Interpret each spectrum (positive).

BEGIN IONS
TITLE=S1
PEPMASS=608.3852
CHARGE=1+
87.0443 121 C4H7O2+
89.0598 999 C4H9O2+
107.0704 10
117.0910 14 C6H13O2+
131.0705 26
133.0860 528 C6H13O3+
134.0894 25
177.1123 162 C8H17O4+
221.1393 19 C10H21O5+
END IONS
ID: C26H54O14, [M+NH4]+: HO-PEG13-OH or an isomer (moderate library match). OCCOCCOCCOCCOCCOCCOCCOCCOCCOCCOCCOCCOCCO. Eluted at 182 s.

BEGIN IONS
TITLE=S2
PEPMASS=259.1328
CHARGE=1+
86.0966 148
146.1177 42
185.0961 20
186.1040 999 C13H14O+•
187.1075 66
199.1118 205 C14H15O+ loss of C2H4O2
200.1168 16
213.1273 30
244.1094 109 C15H16O3+•
245.1131 11
259.1329 419 C16H19O3+ precursor
END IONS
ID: The ion is best explained as C16H19O3+. Eluted at 184 s.

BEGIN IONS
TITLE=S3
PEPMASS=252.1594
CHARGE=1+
55.0549 26
70.9854 26
91.0542 39 C7H7+
95.0855 35 C7H11+
149.0837 36
171.1172 43 C13H15+ loss of CH7NO3
191.1065 35 C12H15O2+ loss of C2H7NO
206.1541 670 C13H20NO+ loss of CH2O2
234.1497 364 C14H20NO2+ loss of H2O
235.1325 42 C14H19O3+ loss of NH3
252.1596 999 C14H22NO3+ precursor
END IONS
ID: C14H22NO3+; most likely C14H21NO3 as [M+H]+. No structure assigned. Confidence 0.91. Eluted at 184 s.
Possible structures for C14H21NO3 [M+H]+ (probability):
  CC(C)CC(NCCc1ccc(O)cc1)C(=O)O, p=10%
  8-(5-hydroxy-6-methyl-2-pyridinyl)octanoic acid, Cc1nc(CCCCCCCC(=O)O)ccc1O, p=6%
  2-[(2-hydroxy-2-phenylethyl)amino]-4-methylpentanoic acid, CC(C)CC(NCC(O)c1ccccc1)C(=O)O, p=5%
  something else, p=79%

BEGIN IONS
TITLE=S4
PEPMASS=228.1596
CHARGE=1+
70.0654 244 C4H8N+
81.0699 42 C6H9+
86.0967 179 C5H12N+
113.0823 39
138.1279 73 C9H16N+ loss of C3H6O3
145.1013 55 C11H13+ loss of CH9NO3
154.0863 65 C8H12NO2+ loss of C4H10O
168.1021 140 C9H14NO2+ loss of C3H8O
210.1492 737 C12H20NO2+ loss of H2O
228.1598 999 C12H22NO3+ precursor
END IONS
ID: Best ion formula, uncertain: C12H22NO3+. Confidence 0.76. Eluted at 184 s.

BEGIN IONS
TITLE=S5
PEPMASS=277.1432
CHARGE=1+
86.0601 34
95.0495 49 C6H7O+
97.0646 32
99.0448 49 C5H7O2+
105.0700 40 C8H9+
107.0857 195 C8H11+
113.0596 34
133.1012 48 C10H13+
135.0806 222 C9H11O+
141.0547 44 C7H9O3+
159.0811 64 C11H11O+
163.0755 999 C10H11O2+
178.9445 34
181.0861 206 C10H13O3+ loss of C6H8O
213.1263 53
219.1014 64 C13H15O3+ loss of C3H6O
241.1213 46
259.1329 68 C16H19O3+ loss of H2O
277.1434 79 C16H21O4+ precursor
END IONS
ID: The ion is C16H21O4+. Confidence 1.00. Eluted at 185 s.

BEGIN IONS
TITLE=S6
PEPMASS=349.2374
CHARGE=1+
56.0497 30
57.0704 77 C4H9+
81.0701 60 C6H9+
86.0964 30
93.0704 43 C7H9+
95.0858 39
102.0552 57
105.0702 78 C8H9+
119.0857 140 C9H11+
120.0808 50
121.1007 37
134.0273 43
141.0911 42 C8H13O2+
145.1012 49 C11H13+
147.1171 328 C11H15+
161.0956 45 C11H13O+
163.1121 34
175.1118 44 C12H15O+
187.1078 40
193.1223 999 C12H17O2+
223.0737 34
285.1838 40
313.2159 58 C21H29O2+ loss of 2 H2O
316.2094 40
331.2259 136 C21H31O3+ loss of H2O
349.2380 828 C21H33O4+ precursor
END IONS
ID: The ion is C21H33O4+. Confidence 1.00. Eluted at 186 s.

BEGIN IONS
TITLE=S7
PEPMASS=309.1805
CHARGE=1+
55.0548 147 C4H7+
71.0859 44 C5H11+
83.0857 407 C6H11+
97.0649 11
99.0805 31
126.0915 999 C7H12NO+
127.0948 39
138.0914 26
139.0503 67 C6H7N2O2+
151.0754 42 C9H11O2+
165.0744 10
166.0866 299 C9H12NO2+
167.0895 11
184.0972 21
291.1368 26
291.1701 431 C16H23N2O3+ loss of H2O
292.1726 36
309.1800 69 C16H25N2O4+ precursor
END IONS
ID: Best ion formula, uncertain: C16H25N2O4+. Another ion of the same compound would help confirm this. Confidence 0.62. Eluted at 187 s.

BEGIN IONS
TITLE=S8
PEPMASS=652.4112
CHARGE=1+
83.8786 21
87.0442 159 C4H7O2+
89.0598 999 C4H9O2+
107.0701 23
117.0915 24 C6H13O2+
131.0706 42 C6H11O3+
133.0861 645 C6H13O3+
177.1124 141 C8H17O4+
312.7254 25
420.0661 21
552.2892 24
555.4509 23
608.7195 25
646.1672 23
END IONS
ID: Tentative: HO-PEG14-OH (C28H58O15, [M+NH4]+), C(COCCOCCOCCOCCOCCOCCOCCOCCOCCOCCOCCO)OCCOCCO, or a close isomer. Eluted at 187 s.

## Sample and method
Species: Rattus norvegicus
MS platform: Q Exactive
Preparation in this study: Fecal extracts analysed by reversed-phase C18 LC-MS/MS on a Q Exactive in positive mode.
Material: feces
Treatment: control diet
Setting: chronic disruption of rhythms
Dataset: ONR Primary - Rat - fecal
Keywords: ONR, Stool, metabolomics, sleep, GNPS
Accession: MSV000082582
